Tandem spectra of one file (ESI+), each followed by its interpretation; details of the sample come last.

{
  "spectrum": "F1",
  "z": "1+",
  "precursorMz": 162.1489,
  "peaks": [[55.0545, 9, "C4H7+"], [72.0808, 3, "C4H10N+ (C4H10O2 lost)"], [73.0648, 18, "C4H9O+ (C4H11NO lost)"], [74.0600, 1], [84.9598, 2], [90.0916, 12, "C4H12NO+ (C4H8O lost)"], [102.0553, 1], [116.9722, 1], [117.9799, 1], [120.0656, 1], [144.0654, 1], [144.1382, 2, "C8H18NO+ (H2O lost)"], [162.1488, 100, "C8H20NO2+ (precursor)"]]
}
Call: Ion formula C8H20NO2+; adduct and structure open. Eluted at 67 s.

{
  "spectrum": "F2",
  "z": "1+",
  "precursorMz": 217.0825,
  "peaks": [[56.0497, 11, "C3H6N+"], [58.0653, 9, "C3H8N+"], [60.0810, 11, "C3H10N+"], [84.0810, 8, "C5H10N+"], [89.0599, 10, "C4H9O2+"], [101.0601, 8, "C5H9O2+"], [102.0553, 92, "C4H8NO2+"], [111.0443, 36, "C6H7O2+"], [112.0759, 10, "C6H10NO+"], [129.0547, 11, "C6H9O3+ (C2H4N2O2 lost)"], [130.0864, 9, "C6H12NO2+ (C2HNO3 lost)"], [143.0816, 29, "C6H11N2O2+ (C2H2O3 lost)"], [155.0703, 55], [171.0763, 11, "C7H11N2O3+ (CH2O2 lost)"], [173.0808, 60], [189.0868, 100, "C7H13N2O4+ (CO lost)"], [193.8898, 19], [217.0825, 29, "C8H13N2O5+ (precursor)"]]
}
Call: C8H13N2O5+; most likely C8H12N2O5 as [M+H]+. No structure assigned. Class: Carboxylic acids and derivatives. Eluted at 56 s.

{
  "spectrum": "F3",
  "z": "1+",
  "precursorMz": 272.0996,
  "peaks": [[69.0335, 2, "C4H5O+"], [70.0653, 3, "C4H8N+"], [84.0808, 3, "C5H10N+"], [97.0762, 3, "C5H9N2+"], [98.0601, 3, "C5H8NO+"], [100.0759, 3, "C5H10NO+"], [112.0506, 2, "C4H6N3O+"], [140.0341, 2, "C6H6NO3+"], [156.0515, 8], [156.0655, 8, "C7H10NO3+"], [160.0603, 2, "C6H10NO4+"], [192.1596, 4], [204.0980, 12, "C7H14N3O4+ (C2N2O lost)"], [213.0872, 2], [229.0934, 7, "C8H13N4O4+ (HNCO lost)"], [254.0887, 5, "C9H12N5O4+ (H2O lost)"], [254.1493, 3], [272.0991, 100, "C9H14N5O5+ (precursor)"]]
}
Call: Best formula C9H13N5O5 as [M+H]+; not identified further. Eluted at 67 s.

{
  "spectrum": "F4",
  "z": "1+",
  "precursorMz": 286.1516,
  "peaks": [[70.0652, 13, "C4H8N+"], [84.0445, 7, "C4H6NO+"], [112.0872, 8, "C5H10N3+"], [115.0868, 5, "C5H11N2O+"], [116.0708, 18, "C5H10NO2+"], [126.0662, 2, "C5H8N3O+"], [143.0927, 7, "C5H11N4O+"], [154.0611, 9, "C6H8N3O2+"], [158.0925, 3, "C6H12N3O2+"], [175.1187, 4, "C6H15N4O2+"], [209.0924, 2, "C10H13N2O3+ (CH7N3O lost)"], [226.1188, 2, "C10H16N3O3+ (CH4N2O lost)"], [227.1028, 11, "C10H15N2O4+ (CH5N3 lost)"], [251.1138, 3, "C11H15N4O3+ (H2O + NH3 lost)"], [252.0979, 6], [268.1389, 3], [269.1243, 7, "C11H17N4O4+ (NH3 lost)"], [286.1509, 100, "C11H20N5O4+ (precursor)"]]
}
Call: C11H20N5O4+; most likely C11H19N5O4 as [M+H]+. No structure assigned. Class: Carboxylic acids and derivatives. Eluted at 67 s.
Structure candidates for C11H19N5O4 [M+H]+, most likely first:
NC(N)=NCCCC(NC(=O)C1CCC(=O)N1)C(=O)O 0.17
none of these 0.83

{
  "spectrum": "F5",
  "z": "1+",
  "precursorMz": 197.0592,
  "peaks": [[72.0444, 3], [108.0115, 3], [126.0220, 100, "C2H8NO3S+ (C3H5NO lost)"], [150.0216, 2], [168.0324, 12, "C4H10NO4S+ (CH3N lost)"], [179.1065, 3], [180.0325, 6, "C5H10NO4S+ (NH3 lost)"], [197.0589, 40, "C5H13N2O4S+ (precursor)"]]
}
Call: C5H13N2O4S+; most likely C5H12N2O4S as [M+H]+. No structure assigned. Class: Carboxylic acids and derivatives. Eluted at 51 s.
Structure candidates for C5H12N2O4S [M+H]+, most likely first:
2-(3-aminopropanoylamino)ethanesulfonic acid, NCCC(=O)NCCS(=O)(=O)O (in silico) 0.20
2-aminoethylsulfonyl 3-aminopropanoate, NCCC(=O)OS(=O)(=O)CCN 0.03
none of these 0.77

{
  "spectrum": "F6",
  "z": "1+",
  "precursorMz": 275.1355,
  "peaks": [[60.0558, 4], [70.0651, 18, "C4H8N+"], [95.0606, 4, "C5H7N2+"], [100.0395, 4], [112.0871, 14, "C5H10N3+"], [115.0867, 6], [116.0707, 9, "C5H10NO2+"], [118.0500, 4], [140.0816, 8, "C6H10N3O+"], [158.0923, 6, "C6H12N3O2+"], [175.1188, 31, "C6H15N4O2+"], [197.0919, 6, "C9H13N2O3+ (CH6N2O2 lost)"], [198.0758, 6, "C9H12NO4+ (CH7N3O lost)"], [212.1029, 5, "C9H14N3O3+ (CH5NO2 lost)"], [216.0867, 8, "C9H14NO5+ (CH5N3 lost)"], [222.0873, 5, "C10H12N3O3+ (2 H2O + NH3 lost)"], [240.0979, 9, "C10H14N3O4+ (H2O + NH3 lost)"], [275.1349, 100, "C10H19N4O5+ (precursor)"]]
}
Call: Formula C10H18N4O5, ion [M+H]+. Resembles 5-carbamimidamido-2-(3-carboxypropanoylamino)pentanoic acid (N=C(N)NCCCC(NC(=O)CCC(=O)O)C(=O)O) but not peak for peak; possibly an isomer. Belongs to Organic acids and derivatives > Carboxylic acids and derivatives. Eluted at 66 s.

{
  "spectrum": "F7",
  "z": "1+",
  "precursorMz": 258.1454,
  "peaks": [[84.0445, 15, "C4H6NO+"], [84.0809, 37, "C5H10N+"], [101.1077, 3, "C5H13N2+"], [102.0553, 7, "C4H8NO2+"], [111.0919, 2, "C6H11N2+"], [129.0659, 2], [129.1022, 70, "C6H13N2O+"], [130.0862, 20, "C6H12NO2+"], [139.0866, 2], [147.1128, 14, "C6H15N2O2+"], [157.0972, 9], [195.1127, 4, "C10H15N2O2+ (CH5NO2 lost)"], [222.1237, 6], [240.1346, 13, "C11H18N3O3+ (H2O lost)"], [241.1185, 5, "C11H17N2O4+ (NH3 lost)"], [258.1450, 100, "C11H20N3O4+ (precursor)"]]
}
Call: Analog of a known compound (NC(CCCCNC(=O)CCC(N)C(=O)O)C(=O)O); mass difference -18.0106, -H2O. That gives C11H20N3O4+. Treat the relationship as a lead only. Eluted at 60 s.

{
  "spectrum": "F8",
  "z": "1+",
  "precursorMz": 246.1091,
  "peaks": [[58.0654, 6, "C3H8N+"], [59.0732, 5], [60.0810, 18, "C3H10N+"], [73.0284, 2], [99.0077, 1], [125.0346, 3, "C5H5N2O2+"], [144.0293, 6, "C5H6NO4+"], [158.0810, 3, "C7H12NO3+ (C2H4N2O2 lost)"], [169.0247, 2], [170.0089, 1], [201.0864, 1], [203.1023, 1], [228.0983, 23, "C9H14N3O4+ (H2O lost)"], [229.0822, 53, "C9H13N2O5+ (NH3 lost)"], [229.1548, 1], [246.1088, 100, "C9H16N3O5+ (precursor)"]]
}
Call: Ion formula C9H16N3O5+; adduct and structure open. Eluted at 51 s.

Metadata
Source given for the study: Cyanobacteria
Acquired on: Q Exactive
Study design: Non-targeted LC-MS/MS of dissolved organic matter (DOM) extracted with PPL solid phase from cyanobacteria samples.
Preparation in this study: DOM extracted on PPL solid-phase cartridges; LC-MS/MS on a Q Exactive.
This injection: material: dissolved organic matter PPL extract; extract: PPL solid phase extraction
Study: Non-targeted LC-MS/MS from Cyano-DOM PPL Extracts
